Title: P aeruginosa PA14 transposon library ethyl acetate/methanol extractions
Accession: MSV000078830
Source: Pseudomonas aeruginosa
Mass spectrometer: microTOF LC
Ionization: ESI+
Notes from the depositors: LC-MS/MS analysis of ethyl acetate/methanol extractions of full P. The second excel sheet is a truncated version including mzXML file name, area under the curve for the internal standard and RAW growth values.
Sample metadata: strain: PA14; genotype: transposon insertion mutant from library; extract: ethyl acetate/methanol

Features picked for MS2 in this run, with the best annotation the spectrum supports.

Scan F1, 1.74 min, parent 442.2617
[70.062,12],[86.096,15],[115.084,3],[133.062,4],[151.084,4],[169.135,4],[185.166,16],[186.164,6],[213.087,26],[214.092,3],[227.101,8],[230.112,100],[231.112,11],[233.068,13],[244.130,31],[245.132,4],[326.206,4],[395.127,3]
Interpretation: Likely formula C20H35N5O6 ([M+H]+, ion C20H36N5O6+).
Ranked candidates for C20H35N5O6 [M+H]+: 9% CCC(C)C(N)C(=O)NC(C(=O)N1CCCC1C(=O)NC(CC(N)=O)C(=O)O)C(C)C (in silico); 6% CC(C)CC(N)C(=O)NC(C(=O)N1CCCC1C(=O)NC(CC(N)=O)C(=O)O)C(C)C (in silico); 85% not listed
Assigned peaks: 244.130 C10H18N3O4+ loss of C10H18N2O2; 231.112 C13H15N2O2+; 230.112 C9H16N3O4+; 227.101 C10H15N2O4+; 213.087 C9H13N2O4+; 185.166 C10H21N2O+; 86.096 C5H12N+

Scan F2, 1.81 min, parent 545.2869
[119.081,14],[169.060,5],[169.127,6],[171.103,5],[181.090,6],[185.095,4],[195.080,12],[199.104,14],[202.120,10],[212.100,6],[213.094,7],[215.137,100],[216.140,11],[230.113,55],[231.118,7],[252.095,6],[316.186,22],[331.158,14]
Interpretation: Likely formula C23H40N6O9 ([M+H]+, ion C23H41N6O9+).
Ranked candidates for C23H40N6O9 [M+H]+: 22% CC(C)C(NC(=O)C1CCCN1C(=O)C(NC(=O)C(CCC(N)=O)NC(=O)C(N)C(C)O)C(C)O)C(=O)O (in silico); 78% not listed
Assigned peaks: 230.113 C9H16N3O4+; 199.104 C4H15N4O5+; 195.080 C14H11O+; 185.095 C13H13O+; 171.103 C9H15O3+; 169.060 C7H9N2O3+; 119.081 C4H11N2O2+

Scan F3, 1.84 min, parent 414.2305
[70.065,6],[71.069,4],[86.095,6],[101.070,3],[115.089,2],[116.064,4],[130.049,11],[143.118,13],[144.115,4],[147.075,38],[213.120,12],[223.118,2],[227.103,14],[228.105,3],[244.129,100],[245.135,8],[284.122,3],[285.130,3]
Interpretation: Likely formula C18H31N5O6 ([M+H]+, ion C18H32N5O6+). Likely class: Polypeptides.
Ranked candidates for C18H31N5O6 [M+H]+: 11% CCC(C)C(NC(=O)CN)C(=O)N1CCCC1C(=O)NC(CCC(N)=O)C(=O)O (in silico); 5% CC(C)CC(NC(=O)CN)C(=O)N1CCCC1C(=O)NC(CCC(N)=O)C(=O)O (in silico); 84% not listed
Assigned peaks: 244.129 C10H18N3O4+ loss of C8H14N2O2; 227.103 C10H15N2O4+ loss of C8H17N3O2; 213.120 C5H17N4O5+; 143.118 C7H15N2O+; 130.049 C5H8NO3+; 86.095 C5H12N+; 70.065 C4H8N+

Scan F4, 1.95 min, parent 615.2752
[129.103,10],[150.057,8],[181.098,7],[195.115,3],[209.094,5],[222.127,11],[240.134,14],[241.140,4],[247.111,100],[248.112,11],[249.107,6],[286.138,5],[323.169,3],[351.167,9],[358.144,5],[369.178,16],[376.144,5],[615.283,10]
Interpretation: Likely formula C26H42N6O9S ([M+H]+, ion C26H43N6O9S+).
Ranked candidates for C26H42N6O9S [M+H]+: 23% CSCCC(NC(=O)C1CCCN1C(=O)C(CCC(=O)O)NC(=O)C(CCCCN)NC(=O)C1CCC(=O)N1)C(=O)O (in silico); 77% not listed
Assigned peaks: 615.283 C26H43N6O9S+ precursor; 240.134 C11H18N3O3+; 181.098 C9H13N2O2+; 150.057 C5H12NO2S+; 129.103 C6H13N2O+

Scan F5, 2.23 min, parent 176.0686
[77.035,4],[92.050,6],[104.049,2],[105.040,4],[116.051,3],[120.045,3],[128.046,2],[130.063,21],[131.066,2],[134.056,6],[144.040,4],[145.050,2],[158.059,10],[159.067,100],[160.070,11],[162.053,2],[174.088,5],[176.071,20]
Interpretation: Likely formula C10H9NO2 ([M+H]+, ion C10H10NO2+).
Ranked candidates for C10H9NO2 [M+H]+: 46% 1-hydroxy-2-methylquinolin-4-one, Cc1cc(=O)c2ccccc2n1O; 54% not listed
Assigned peaks: 176.071 C10H10NO2+ precursor; 158.059 C10H8NO+ loss of H2O; 92.050 C6H6N+ loss of C4H4O2

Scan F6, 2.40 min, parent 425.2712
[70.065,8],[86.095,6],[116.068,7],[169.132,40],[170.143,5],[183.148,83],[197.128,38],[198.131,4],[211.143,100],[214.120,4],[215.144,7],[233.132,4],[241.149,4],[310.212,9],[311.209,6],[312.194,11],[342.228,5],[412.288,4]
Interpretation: Likely formula C21H36N4O5 ([M+H]+, ion C21H37N4O5+).
Ranked candidates for C21H36N4O5 [M+H]+: 14% CC(C)CC(N)C(=O)N1CCCC1C(=O)NC(C(=O)N1CCCC1C(=O)O)C(C)C (in silico); 4% CCC(C)C(N)C(=O)N1CCCC1C(=O)NC(C(=O)N1CCCC1C(=O)O)C(C)C (in silico); 82% not listed
Assigned peaks: 342.228 C18H32NO5+ loss of C3H5N3; 310.212 C16H28N3O3+ loss of C5H9NO2; 241.149 C7H21N4O5+ loss of C14H16; 215.144 C15H19O+; 211.143 C11H19N2O2+; 197.128 C10H17N2O2+; 183.148 C10H19N2O+; 169.132 C9H17N2O+; 86.095 C5H12N+; 70.065 C4H8N+

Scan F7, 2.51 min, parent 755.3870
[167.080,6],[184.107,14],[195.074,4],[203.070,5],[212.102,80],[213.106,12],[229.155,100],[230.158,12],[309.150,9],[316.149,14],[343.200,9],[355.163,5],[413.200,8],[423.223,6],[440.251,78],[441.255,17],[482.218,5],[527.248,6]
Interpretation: Likely formula C33H54N8O12 ([M+H]+, ion C33H55N8O12+).
Assigned peaks: 229.155 C11H21N2O3+; 212.102 C9H14N3O3+; 203.070 C12H11O3+; 184.107 C8H14N3O2+

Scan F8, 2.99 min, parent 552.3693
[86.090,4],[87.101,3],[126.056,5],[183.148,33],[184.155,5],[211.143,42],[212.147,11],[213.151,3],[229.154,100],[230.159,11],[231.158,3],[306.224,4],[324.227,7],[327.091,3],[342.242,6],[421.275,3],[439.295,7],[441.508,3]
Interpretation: Likely formula C28H49N5O6 ([M+H]+, ion C28H50N5O6+).
Ranked candidates for C28H49N5O6 [M+H]+: 33% CC(C)CC(N)C(=O)N1CCCC1C(=O)NC(CC(C)C)C(=O)N1CCCC1C(=O)NC(CC(C)C)C(=O)O; 10% CCC(C)C(N)C(=O)N1CCCC1C(=O)NC(C(=O)N1CCCC1C(=O)NC(C(=O)O)C(C)CC)C(C)CC (in silico); 57% not listed
Assigned peaks: 306.224 C15H32NO5+; 229.154 C11H21N2O3+; 184.155 C8H18N5+; 126.056 C6H8NO2+

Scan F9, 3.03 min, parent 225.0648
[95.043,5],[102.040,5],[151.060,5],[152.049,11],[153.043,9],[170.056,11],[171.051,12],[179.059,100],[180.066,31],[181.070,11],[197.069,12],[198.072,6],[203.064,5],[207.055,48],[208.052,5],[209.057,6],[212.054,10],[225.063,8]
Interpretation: [M+H]+ of C13H8N2O2: phenazine-1-carboxylic acid, O=C(O)c1cccc2nc3ccccc3nc12. Likely class: Diazanaphthalenes.
Ranked candidates for C13H8N2O2 [M+H]+: 94% phenazine-1-carboxylic acid, O=C(O)c1cccc2nc3ccccc3nc12; 6% not listed
Assigned peaks: 207.055 C13H7N2O+ loss of H2O; 197.069 C12H9N2O+ loss of CO; 179.059 C12H7N2+ loss of CH2O2; 152.049 C11H6N+ loss of C2H3NO2

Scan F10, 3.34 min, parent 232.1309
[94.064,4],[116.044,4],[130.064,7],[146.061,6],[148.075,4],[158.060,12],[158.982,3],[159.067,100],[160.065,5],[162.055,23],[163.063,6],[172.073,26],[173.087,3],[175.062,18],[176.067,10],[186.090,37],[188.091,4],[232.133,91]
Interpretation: Likely formula C14H17NO2 ([M+H]+, ion C14H18NO2+).
Ranked candidates for C14H17NO2 [M+H]+: 50% 1-hydroxy-2-pentylquinolin-4-one, CCCCCc1cc(=O)c2ccccc2n1O; 50% not listed
Assigned peaks: 232.133 C14H18NO2+ precursor; 186.090 C12H12NO+ loss of C2H6O; 162.055 C9H8NO2+ loss of C5H10; 158.060 C10H8NO+ loss of C4H10O; 146.061 C9H8NO+ loss of C5H10O; 130.064 C9H8N+ loss of C5H10O2; 94.064 C6H8N+ loss of C8H10O2

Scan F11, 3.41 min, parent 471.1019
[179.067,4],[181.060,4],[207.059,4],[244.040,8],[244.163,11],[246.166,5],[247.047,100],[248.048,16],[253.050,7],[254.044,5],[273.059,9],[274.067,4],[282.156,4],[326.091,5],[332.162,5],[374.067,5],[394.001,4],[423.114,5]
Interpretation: Composition C26H16N4NaO4+; not identified further.

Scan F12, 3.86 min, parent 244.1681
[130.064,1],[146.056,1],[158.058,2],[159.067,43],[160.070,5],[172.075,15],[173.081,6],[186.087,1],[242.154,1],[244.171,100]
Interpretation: [M+H]+ of C16H21NO: HHQ, CCCCCCCc1cc(=O)c2ccccc2[nH]1. Likely class: Quinolines and derivatives.
Ranked candidates for C16H21NO [M+H]+: 100% HHQ, CCCCCCCc1cc(=O)c2ccccc2[nH]1; 0% not listed
Assigned peaks: 244.171 C16H22NO+ precursor; 172.075 C11H10NO+ loss of C5H12; 158.058 C10H8NO+ loss of C6H14

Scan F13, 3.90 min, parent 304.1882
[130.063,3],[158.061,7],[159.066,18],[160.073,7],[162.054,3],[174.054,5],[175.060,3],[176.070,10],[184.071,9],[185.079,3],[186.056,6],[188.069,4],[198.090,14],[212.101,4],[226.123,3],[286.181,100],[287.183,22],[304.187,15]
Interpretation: Composition C18H26NO3+; not identified further.
Assigned peaks: 286.181 C18H24NO2+ loss of H2O; 176.070 C10H10NO2+ loss of C8H16O; 174.054 C10H8NO2+ loss of C8H18O; 158.061 C10H8NO+ loss of C8H18O2

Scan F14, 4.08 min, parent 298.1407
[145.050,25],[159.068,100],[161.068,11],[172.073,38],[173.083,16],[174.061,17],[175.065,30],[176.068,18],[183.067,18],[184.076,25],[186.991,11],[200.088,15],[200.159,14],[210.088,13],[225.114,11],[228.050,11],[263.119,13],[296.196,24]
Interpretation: Likely formula C16H21NO3 ([M+Na]+, ion C16H21NNaO3+). Likely class: Quinolines and derivatives. This ion alone may not settle the call.
Assigned peaks: 210.088 C12H13NNaO+ loss of C4H8O2; 184.076 C12H10NO+ loss of C4H11NaO2; 172.073 C9H11NNaO+ loss of C7H10O2

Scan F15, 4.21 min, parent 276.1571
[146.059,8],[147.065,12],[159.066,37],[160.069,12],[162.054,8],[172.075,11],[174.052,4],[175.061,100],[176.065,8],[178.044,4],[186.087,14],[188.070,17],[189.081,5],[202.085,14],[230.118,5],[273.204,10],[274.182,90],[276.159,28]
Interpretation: Composition C16H22NO3+; not identified further.
Ranked candidates: 30% 1-hydroxy-2-(7-hydroxyheptyl)quinolin-1-ium-4-ol, OCCCCCCCc1cc(O)c2ccccc2[n+]1O as [M+H]+; 12% 2-heptyl-1,3-dihydroxyquinolin-4-one, CCCCCCCc1c(O)c(=O)c2ccccc2n1O as [M+H]+; 6% 3-hydroxy-2-(7-hydroxyheptyl)-1H-quinolin-4-one, OCCCCCCCc1nc2ccccc2c(O)c1O as [M+H]+ (in silico); 52% not listed
Assigned peaks: 276.159 C16H22NO3+ precursor; 230.118 C14H16NO2+ loss of C2H6O; 202.085 C12H12NO2+ loss of C4H10O; 188.070 C11H10NO2+ loss of C5H12O; 172.075 C11H10NO+ loss of C5H12O2; 162.054 C9H8NO2+ loss of C7H14O; 146.059 C9H8NO+ loss of C7H14O2

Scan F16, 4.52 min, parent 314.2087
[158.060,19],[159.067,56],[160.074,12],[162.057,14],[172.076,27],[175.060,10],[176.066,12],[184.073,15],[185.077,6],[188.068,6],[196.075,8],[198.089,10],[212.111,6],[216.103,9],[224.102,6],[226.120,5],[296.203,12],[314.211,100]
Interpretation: Likely formula C20H27NO2 ([M+H]+, ion C20H28NO2+).
Ranked candidates for C20H27NO2 [M+H]+: 30% 2-((Z)-undec-4'-enyl)-4-hydroxyquinoline N-oxide, CCCCCCC=CCCCc1cc(O)c2ccccc2[n+]1[O-]; 70% not listed
Assigned peaks: 314.211 C20H28NO2+ precursor; 296.203 C20H26NO+ loss of H2O; 226.120 C15H16NO+ loss of C5H12O; 216.103 C13H14NO2+ loss of C7H14; 188.068 C11H10NO2+ loss of C9H18; 172.076 C11H10NO+ loss of C9H18O; 160.074 C10H10NO+ loss of C10H18O; 158.060 C10H8NO+ loss of C10H20O

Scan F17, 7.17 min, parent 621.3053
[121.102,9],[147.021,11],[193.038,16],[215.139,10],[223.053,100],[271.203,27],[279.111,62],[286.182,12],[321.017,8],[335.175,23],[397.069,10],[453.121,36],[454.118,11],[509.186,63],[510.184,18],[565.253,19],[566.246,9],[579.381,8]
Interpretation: Likely formula C33H50O7P2 ([M+H]+, ion C33H51O7P2+).
Ranked candidates for C33H50O7P2 [M+H]+: 13% CC(C)(C)c1ccc(OP2OCC3(CO2)COP(=O)(Oc2ccc(C(C)(C)C)cc2C(C)(C)C)OC3)c(C(C)(C)C)c1; 87% not listed
Assigned peaks: 565.253 C29H43O7P2+ loss of C4H8; 509.186 C25H35O7P2+ loss of C8H16; 453.121 C21H27O7P2+ loss of C12H24; 271.203 C19H27O+; 193.038 C3H15O5P2+; 147.021 C5H8O3P+; 121.102 C9H13+

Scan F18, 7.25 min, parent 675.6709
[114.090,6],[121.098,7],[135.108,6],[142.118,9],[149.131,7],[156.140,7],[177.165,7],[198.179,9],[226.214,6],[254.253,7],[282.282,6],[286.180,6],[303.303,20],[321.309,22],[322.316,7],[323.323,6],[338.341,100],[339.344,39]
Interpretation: Composition C44H87N2O2+; not identified further.
Assigned peaks: 338.341 C22H44NO+; 282.282 C18H36NO+; 226.214 C14H28NO+; 177.165 C13H21+; 156.140 C9H18NO+; 149.131 C11H17+; 121.098 C4H13N2O2+; 114.090 C6H12NO+

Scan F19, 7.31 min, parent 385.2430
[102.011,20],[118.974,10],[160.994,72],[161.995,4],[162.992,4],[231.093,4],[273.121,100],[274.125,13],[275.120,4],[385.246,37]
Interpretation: Likely formula C19H36N4S2 ([M+H]+, ion C19H37N4S2+).
Ranked candidates for C19H36N4S2 [M+H]+: 37% 4,6-bis(octylsulfanyl)-1,3,5-triazin-2-amine, CCCCCCCCSc1nc(N)nc(SCCCCCCCC)n1; 11% 6-(dioctylamino)-1H-1,3,5-triazine-2,4-dithione, CCCCCCCCN(CCCCCCCC)c1nc(=S)[nH]c(=S)[nH]1; 8% 6-[bis(2-ethylhexyl)amino]-1H-1,3,5-triazine-2,4-dithione, CCCCC(CC)CN(CC(CC)CCCC)c1nc(=S)[nH]c(=S)[nH]1; 6% CCCCC(CC)CSc1nc(N)nc(SCC(CC)CCCC)n1 (in silico); 38% not listed
Assigned peaks: 385.246 C19H37N4S2+ precursor; 273.121 C11H21N4S2+ loss of C8H16; 118.974 C2H3N2S2+

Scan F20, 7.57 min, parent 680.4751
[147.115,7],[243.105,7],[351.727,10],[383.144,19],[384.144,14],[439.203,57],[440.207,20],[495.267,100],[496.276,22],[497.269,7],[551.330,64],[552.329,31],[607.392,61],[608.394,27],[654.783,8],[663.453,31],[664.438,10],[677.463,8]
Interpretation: Composition C42H67NO4P+; not identified further. Likely class: Organic phosphoric acids and derivatives.
Assigned peaks: 663.453 C42H64O4P+ loss of NH3; 607.392 C38H56O4P+ loss of C4H11N; 552.329 C33H47NO4P+ loss of C9H20; 551.330 C34H48O4P+ loss of C8H19N; 495.267 C30H40O4P+ loss of C12H27N; 439.203 C26H32O4P+; 383.144 C22H24O4P+

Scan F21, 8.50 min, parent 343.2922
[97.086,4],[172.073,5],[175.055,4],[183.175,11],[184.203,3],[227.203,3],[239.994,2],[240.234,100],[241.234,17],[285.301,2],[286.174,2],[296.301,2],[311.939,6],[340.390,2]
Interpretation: Composition C19H39N2O3+; not identified further. Likely class: Carboxylic acids and derivatives.
Assigned peaks: 240.234 C15H30NO+ loss of C4H9NO2; 183.175 C12H23O+ loss of C7H16N2O2
